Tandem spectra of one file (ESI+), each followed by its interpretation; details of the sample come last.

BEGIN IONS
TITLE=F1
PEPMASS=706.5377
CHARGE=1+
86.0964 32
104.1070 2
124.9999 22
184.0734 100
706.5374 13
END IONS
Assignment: [M+H]+ of PC 30:0, C38H76NO8P (rule-based lipid annotation).
Annotated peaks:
  86.0964 = C5H12N+
  124.9999 = C2H6O4P+
  184.0734 = C5H15NO4P+
  706.5374 = C38H77NO8P+ precursor

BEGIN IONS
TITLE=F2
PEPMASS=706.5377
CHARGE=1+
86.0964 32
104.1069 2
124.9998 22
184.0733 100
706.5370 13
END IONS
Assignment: PC 30:0, C38H76NO8P, [M+H]+; phosphatidylcholine by its class-specific fragments.
Annotated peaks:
  86.0964 = C5H12N+
  124.9998 = C2H6O4P+
  184.0733 = C5H15NO4P+
  706.5370 = C38H77NO8P+ precursor

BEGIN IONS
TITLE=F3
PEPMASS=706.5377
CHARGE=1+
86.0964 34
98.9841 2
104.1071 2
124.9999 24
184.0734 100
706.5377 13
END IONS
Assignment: Level 3: PC 30:0 | C38H76NO8P | [M+H]+.
Annotated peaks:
  86.0964 = C5H12N+
  124.9999 = C2H6O4P+
  184.0734 = C5H15NO4P+
  706.5377 = C38H77NO8P+ precursor

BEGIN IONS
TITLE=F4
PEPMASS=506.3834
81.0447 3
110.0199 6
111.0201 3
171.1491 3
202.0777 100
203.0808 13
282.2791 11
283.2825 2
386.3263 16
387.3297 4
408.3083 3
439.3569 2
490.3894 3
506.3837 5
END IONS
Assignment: No annotation.

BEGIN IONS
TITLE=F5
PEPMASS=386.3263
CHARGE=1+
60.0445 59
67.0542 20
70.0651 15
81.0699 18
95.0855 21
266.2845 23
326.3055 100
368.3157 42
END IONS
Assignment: Composition C22H44NO4+; not identified further. Class: Carboxylic acids and derivatives. Confidence 1.00.
Annotated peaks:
  60.0445 = C2H6NO+
  67.0542 = C5H7+
  70.0651 = C4H8N+
  81.0699 = C6H9+
  95.0855 = C7H11+
  266.2845 = C18H36N+ (loss of C4H8O4)
  326.3055 = C20H40NO2+ (loss of C2H4O2)
  368.3157 = C22H42NO3+ (loss of H2O)

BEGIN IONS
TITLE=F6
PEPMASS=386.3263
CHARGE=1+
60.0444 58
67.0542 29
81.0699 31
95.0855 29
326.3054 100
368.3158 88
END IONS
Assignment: Composition C22H44NO4+; not identified further. Class: Carboxylic acids and derivatives. Confidence 1.00.
Annotated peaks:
  60.0444 = C2H6NO+
  67.0542 = C5H7+
  81.0699 = C6H9+
  95.0855 = C7H11+
  326.3054 = C20H40NO2+ (loss of C2H4O2)
  368.3158 = C22H42NO3+ (loss of H2O)

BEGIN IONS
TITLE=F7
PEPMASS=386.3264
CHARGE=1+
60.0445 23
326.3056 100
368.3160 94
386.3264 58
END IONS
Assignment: Composition C22H44NO4+; not identified further. Confidence 0.99.
Annotated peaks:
  60.0445 = C2H6NO+
  326.3056 = C20H40NO2+ (loss of C2H4O2)
  368.3160 = C22H42NO3+ (loss of H2O)
  386.3264 = C22H44NO4+ precursor

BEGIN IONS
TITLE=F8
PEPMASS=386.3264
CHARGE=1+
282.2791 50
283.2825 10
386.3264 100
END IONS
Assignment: Composition C22H44NO4+; not identified further. Class: Fatty Acyls. Confidence 0.98.
Annotated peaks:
  282.2791 = C18H36NO+ (loss of C4H8O3)
  386.3264 = C22H44NO4+ precursor

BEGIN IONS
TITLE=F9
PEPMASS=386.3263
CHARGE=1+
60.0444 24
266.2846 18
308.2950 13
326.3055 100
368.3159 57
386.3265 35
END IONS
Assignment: Composition C22H44NO4+; not identified further. Class: Carboxylic acids and derivatives. Confidence 1.00.
Annotated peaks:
  60.0444 = C2H6NO+
  266.2846 = C18H36N+ (loss of C4H8O4)
  308.2950 = C20H38NO+ (loss of C2H6O3)
  326.3055 = C20H40NO2+ (loss of C2H4O2)
  368.3159 = C22H42NO3+ (loss of H2O)
  386.3265 = C22H44NO4+ precursor

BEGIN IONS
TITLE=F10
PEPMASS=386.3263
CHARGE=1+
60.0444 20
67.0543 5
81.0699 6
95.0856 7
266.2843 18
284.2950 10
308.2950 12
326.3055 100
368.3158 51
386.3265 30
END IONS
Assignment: Composition C22H44NO4+; not identified further. Class: Carboxylic acids and derivatives. Confidence 1.00. May be an in-source fragment of F4.
Annotated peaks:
  60.0444 = C2H6NO+
  67.0543 = C5H7+
  81.0699 = C6H9+
  95.0856 = C7H11+
  266.2843 = C18H36N+ (loss of C4H8O4)
  284.2950 = C18H38NO+ (loss of C4H6O3)
  308.2950 = C20H38NO+ (loss of C2H6O3)
  326.3055 = C20H40NO2+ (loss of C2H4O2)
  368.3158 = C22H42NO3+ (loss of H2O)
  386.3265 = C22H44NO4+ precursor

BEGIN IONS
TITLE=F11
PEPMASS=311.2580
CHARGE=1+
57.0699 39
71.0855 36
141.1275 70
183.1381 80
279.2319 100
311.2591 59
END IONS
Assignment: Composition C19H35O3+; not identified further. Confidence 0.94.
Annotated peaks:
  57.0699 = C4H9+
  71.0855 = C5H11+
  141.1275 = C9H17O+ (loss of C10H18O2)
  183.1381 = C11H19O2+ (loss of C8H16O)
  279.2319 = C18H31O2+ (loss of CH4O)
  311.2591 = C19H35O3+ precursor

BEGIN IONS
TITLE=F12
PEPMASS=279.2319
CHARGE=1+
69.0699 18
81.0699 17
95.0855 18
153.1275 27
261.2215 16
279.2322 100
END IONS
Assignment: Tentative composition C18H31O2+. Confidence 0.70.
Annotated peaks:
  69.0699 = C5H9+
  81.0699 = C6H9+ (loss of C12H22O2)
  95.0855 = C7H11+ (loss of C11H20O2)
  153.1275 = C10H17O+ (loss of C8H14O)
  261.2215 = C18H29O+ (loss of H2O)
  279.2322 = C18H31O2+ precursor

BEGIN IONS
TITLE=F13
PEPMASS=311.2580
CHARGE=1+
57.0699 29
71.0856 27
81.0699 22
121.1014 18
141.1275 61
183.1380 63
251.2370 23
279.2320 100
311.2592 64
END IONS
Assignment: Composition C19H35O3+; not identified further. Confidence 0.94.
Annotated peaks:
  57.0699 = C4H9+
  71.0856 = C5H11+
  81.0699 = C6H9+
  121.1014 = C9H13+ (loss of C10H22O3)
  141.1275 = C9H17O+ (loss of C10H18O2)
  183.1380 = C11H19O2+ (loss of C8H16O)
  251.2370 = C17H31O+ (loss of C2H4O2)
  279.2320 = C18H31O2+ (loss of CH4O)
  311.2592 = C19H35O3+ precursor

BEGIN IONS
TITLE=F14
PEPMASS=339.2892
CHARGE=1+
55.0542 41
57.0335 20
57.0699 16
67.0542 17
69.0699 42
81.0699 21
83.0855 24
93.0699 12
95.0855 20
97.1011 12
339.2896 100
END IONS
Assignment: Composition C21H39O3+; not identified further. Class: Glycerolipids. Confidence 1.00.
Annotated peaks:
  55.0542 = C4H7+
  57.0335 = C3H5O+
  57.0699 = C4H9+
  67.0542 = C5H7+
  69.0699 = C5H9+
  81.0699 = C6H9+
  83.0855 = C6H11+
  93.0699 = C7H9+
  95.0855 = C7H11+
  97.1011 = C7H13+
  339.2896 = C21H39O3+ precursor

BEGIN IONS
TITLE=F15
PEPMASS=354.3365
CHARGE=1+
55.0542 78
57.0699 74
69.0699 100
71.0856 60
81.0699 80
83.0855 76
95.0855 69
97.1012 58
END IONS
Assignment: Composition C22H44NO2+; not identified further. Confidence 1.00.
Annotated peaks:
  55.0542 = C4H7+
  57.0699 = C4H9+
  69.0699 = C5H9+
  71.0856 = C5H11+
  81.0699 = C6H9+
  83.0855 = C6H11+
  95.0855 = C7H11+
  97.1012 = C7H13+

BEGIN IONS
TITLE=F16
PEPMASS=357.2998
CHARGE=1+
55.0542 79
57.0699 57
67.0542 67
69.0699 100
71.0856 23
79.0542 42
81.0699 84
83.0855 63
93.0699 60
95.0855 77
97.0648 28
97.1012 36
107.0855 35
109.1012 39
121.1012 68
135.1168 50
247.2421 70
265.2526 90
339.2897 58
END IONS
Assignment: Composition C21H41O4+; not identified further. Class: Glycerolipids. Confidence 1.00.
Annotated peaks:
  55.0542 = C4H7+
  57.0699 = C4H9+
  67.0542 = C5H7+
  69.0699 = C5H9+
  71.0856 = C5H11+
  79.0542 = C6H7+
  81.0699 = C6H9+
  83.0855 = C6H11+
  93.0699 = C7H9+
  95.0855 = C7H11+
  97.0648 = C6H9O+
  97.1012 = C7H13+
  107.0855 = C8H11+
  109.1012 = C8H13+
  121.1012 = C9H13+
  135.1168 = C10H15+
  247.2421 = C18H31+ (loss of C3H10O4)
  265.2526 = C18H33O+ (loss of C3H8O3)
  339.2897 = C21H39O3+ (loss of H2O)

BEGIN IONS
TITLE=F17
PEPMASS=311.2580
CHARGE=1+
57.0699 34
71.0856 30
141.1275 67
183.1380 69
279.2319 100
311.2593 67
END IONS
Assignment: Composition C19H35O3+; not identified further. Confidence 0.94.
Annotated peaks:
  57.0699 = C4H9+
  71.0856 = C5H11+
  141.1275 = C9H17O+ (loss of C10H18O2)
  183.1380 = C11H19O2+ (loss of C8H16O)
  279.2319 = C18H31O2+ (loss of CH4O)
  311.2593 = C19H35O3+ precursor

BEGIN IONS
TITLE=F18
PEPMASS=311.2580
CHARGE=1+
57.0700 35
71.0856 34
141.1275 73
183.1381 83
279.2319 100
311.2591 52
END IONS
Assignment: Composition C19H35O3+; not identified further. Confidence 0.94.
Annotated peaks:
  57.0700 = C4H9+
  71.0856 = C5H11+
  141.1275 = C9H17O+ (loss of C10H18O2)
  183.1381 = C11H19O2+ (loss of C8H16O)
  279.2319 = C18H31O2+ (loss of CH4O)
  311.2591 = C19H35O3+ precursor

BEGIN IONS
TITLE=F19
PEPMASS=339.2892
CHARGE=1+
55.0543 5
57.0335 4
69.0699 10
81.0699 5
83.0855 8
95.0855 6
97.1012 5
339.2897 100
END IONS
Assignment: Composition C21H39O3+; not identified further. Class: Glycerolipids. Confidence 1.00.
Annotated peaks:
  55.0543 = C4H7+
  57.0335 = C3H5O+
  69.0699 = C5H9+
  81.0699 = C6H9+
  83.0855 = C6H11+
  95.0855 = C7H11+
  97.1012 = C7H13+
  339.2897 = C21H39O3+ precursor

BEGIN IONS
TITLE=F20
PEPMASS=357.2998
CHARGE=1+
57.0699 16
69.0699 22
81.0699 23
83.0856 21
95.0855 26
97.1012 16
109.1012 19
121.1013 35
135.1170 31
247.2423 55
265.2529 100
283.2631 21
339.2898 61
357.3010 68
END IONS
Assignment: Tentative: MG 18:1 (C21H40O4, [M+H]+). Belongs to monoacylglycerol. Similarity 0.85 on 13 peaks.
Annotated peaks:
  57.0699 = C4H9+
  69.0699 = C5H9+
  81.0699 = C6H9+
  83.0856 = C6H11+
  95.0855 = C7H11+
  97.1012 = C7H13+
  109.1012 = C8H13+
  121.1013 = C9H13+
  135.1170 = C10H15+
  247.2423 = C18H31+ (loss of C3H10O4)
  265.2529 = C18H33O+ (loss of C3H8O3)
  283.2631 = C18H35O2+ (loss of C3H6O2)
  339.2898 = C21H39O3+ (loss of H2O)
  357.3010 = C21H41O4+ precursor

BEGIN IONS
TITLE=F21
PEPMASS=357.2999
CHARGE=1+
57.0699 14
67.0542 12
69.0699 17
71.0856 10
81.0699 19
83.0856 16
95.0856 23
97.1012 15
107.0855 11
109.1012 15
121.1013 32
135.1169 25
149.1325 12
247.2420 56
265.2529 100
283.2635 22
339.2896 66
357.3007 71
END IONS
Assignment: C21H40O4, seen as [M+H]+: MG 18:1. Class: monoacylglycerol. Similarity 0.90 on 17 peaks.
Annotated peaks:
  57.0699 = C4H9+
  67.0542 = C5H7+
  69.0699 = C5H9+
  71.0856 = C5H11+
  81.0699 = C6H9+
  83.0856 = C6H11+
  95.0856 = C7H11+
  97.1012 = C7H13+
  107.0855 = C8H11+
  109.1012 = C8H13+
  121.1013 = C9H13+
  135.1169 = C10H15+
  149.1325 = C11H17+
  247.2420 = C18H31+ (loss of C3H10O4)
  265.2529 = C18H33O+ (loss of C3H8O3)
  283.2635 = C18H35O2+ (loss of C3H6O2)
  339.2896 = C21H39O3+ (loss of H2O)
  357.3007 = C21H41O4+ precursor

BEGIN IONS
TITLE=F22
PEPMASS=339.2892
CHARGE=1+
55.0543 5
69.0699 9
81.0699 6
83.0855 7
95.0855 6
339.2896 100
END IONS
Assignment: Composition C21H39O3+; not identified further. Confidence 1.00.
Annotated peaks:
  55.0543 = C4H7+
  69.0699 = C5H9+
  81.0699 = C6H9+
  83.0855 = C6H11+
  95.0855 = C7H11+
  339.2896 = C21H39O3+ precursor
